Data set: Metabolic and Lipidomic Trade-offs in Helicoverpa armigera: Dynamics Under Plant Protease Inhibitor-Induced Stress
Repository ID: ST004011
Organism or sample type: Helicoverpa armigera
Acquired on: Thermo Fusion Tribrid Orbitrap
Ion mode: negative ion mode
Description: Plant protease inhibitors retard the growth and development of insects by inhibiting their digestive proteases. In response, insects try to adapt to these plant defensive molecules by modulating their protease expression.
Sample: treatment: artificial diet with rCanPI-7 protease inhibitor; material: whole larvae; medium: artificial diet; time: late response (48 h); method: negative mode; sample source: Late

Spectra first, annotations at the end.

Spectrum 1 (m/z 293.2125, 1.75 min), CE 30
221.1547 [100] = C14H21O2- loss of C4H8O
236.1054 [60]
220.1468 [42] = C14H20O2-•
293.2123 [14] = C18H29O3- precursor
192.1159 [6]
275.2027 [5] = C18H27O2- loss of H2O
171.1032 [2]
88.8673 [2]
96.9597 [2]
92.1047 [2]
179.0798 [1]
Spectrum 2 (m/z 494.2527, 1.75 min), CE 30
152.9957 [100] = C3H6O5P-
407.2206 [21] = C19H36O7P- loss of C3H5NO2
297.2445 [9] = C18H33O3-
171.0062 [6] = C3H8O6P-
78.9586 [4]
335.7160 [3]
365.7264 [3]
428.1046 [2]
153.9937 [2]
108.9134 [2]
144.8401 [2]
Spectrum 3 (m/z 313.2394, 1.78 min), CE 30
313.2385 [100] = C18H33O4- precursor
201.1132 [76] = C10H17O4-
183.1389 [30] = C11H19O2-
295.2280 [19] = C18H31O3- loss of H2O
129.0921 [17] = C7H13O2-
277.2173 [15] = C18H29O2- loss of 2 H2O
171.1025 [14] = C9H15O3-
127.1127 [6] = C8H15O-
99.0814 [5] = C6H11O-
155.1078 [5] = C9H15O2-
195.1392 [5] = C12H19O2-
165.0922 [3]
199.0982 [3]
159.9725 [3]
Spectrum 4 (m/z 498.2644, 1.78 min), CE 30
301.2173 [100] = C20H29O2-
257.2277 [34] = C19H29-
196.0379 [13] = C5H11NO5P-
214.0487 [11] = C5H13NO6P-
203.1806 [8] = C15H23-
140.0114 [4] = C2H7NO4P-
301.2375 [3]
498.2619 [3] = C25H41NO7P- precursor
78.9586 [2]
223.1704 [2]
408.7371 [2]
99.0132 [2]
478.2052 [2]
311.1671 [1]
Spectrum 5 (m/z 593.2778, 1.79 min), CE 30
152.9957 [100] = C3H6O5P-
277.2173 [98] = C18H29O2-
593.2736 [76] = C27H46O12P- precursor
315.0492 [49]
241.0120 [46] = C6H10O8P-
148.8287 [18]
148.8392 [17]
223.0012 [13] = C6H8O7P-
148.8493 [11]
148.8190 [11]
148.8088 [10]
333.0602 [6] = C9H18O11P-
148.8576 [6]
148.8771 [5]
Spectrum 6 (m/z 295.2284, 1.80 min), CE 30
295.2278 [100] = C18H31O3- precursor
251.2017 [22] = C16H27O2- loss of C2H4O
277.2173 [21] = C18H29O2- loss of H2O
209.1548 [5] = C13H21O2- loss of C5H10O
293.2124 [2]
169.1233 [1] = C10H17O2-
237.1858 [1]
197.1181 [1]
235.2062 [1]
195.1386 [1]
141.1281 [1]
233.1909 [1]
Spectrum 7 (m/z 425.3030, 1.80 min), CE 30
425.3021 [100] = C23H41N2O5- precursor
145.0617 [89] = C5H9N2O3-
127.0512 [83] = C5H7N2O2-
228.2051 [28]
345.2912 [24] = C22H37N2O- loss of CH4O4
363.3021 [17] = C22H39N2O2- loss of CH2O3
407.2911 [12] = C23H39N2O4- loss of H2O
128.0354 [11] = C5H6NO3-
227.2014 [10] = C14H27O2-
237.1606 [8] = C13H21N2O2-
381.3123 [7] = C22H41N2O3- loss of CO2
109.0404 [6] = C5H5N2O-
221.1659 [4] = C13H21N2O-
278.2491 [4] = C18H32NO-
Spectrum 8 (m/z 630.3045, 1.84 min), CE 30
112.9854 [100] = C2H2NaO4-
277.2172 [15] = C18H29O2-
278.2199 [12]
133.0139 [5] = C4H5O5-
285.1032 [3]
470.4147 [3]
447.8561 [3]
292.0622 [3]
91.8714 [3]
156.9067 [3]
185.1608 [2]
140.8433 [2]

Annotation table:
1 (293.2125): Ion C18H29O3-, likely [M-H]- of C18H30O3; structure open.
2 (494.2527): The ion is C22H41NO9P-. Likely class: Glycerophospholipids.
3 (313.2394): The ion is C18H33O4-. Likely class: Fatty Acyls. Estimated probability 1.00.
4 (498.2644): Fragments are those of a lysophosphatidylethanolamine. Mass fits LPE 20:5, C25H42NO7P, as [M-H]-.
5 (593.2778): Lipid LPI 18:3 (C27H47O12P, [M-H]-); chains and positions are not fixed. Estimated probability 0.92.
6 (295.2284): The ion is C18H31O3-. Likely class: Fatty Acyls. Estimated probability 1.00.
7 (425.3030): Ion C23H41N2O5-, likely [M-H]- of C23H42N2O5; structure open. Likely class: Carboxylic acids and derivatives. Estimated probability 0.99.
Candidates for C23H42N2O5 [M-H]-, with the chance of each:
CCCCCCCCC1OC1CCCCCCCC(=O)NC(CCC(N)=O)C(=O)O (in silico): 0.06
not listed: 0.94
8 (630.3045): The ion is C28H50NNaO11P-. Another ion of the same compound would help confirm this.
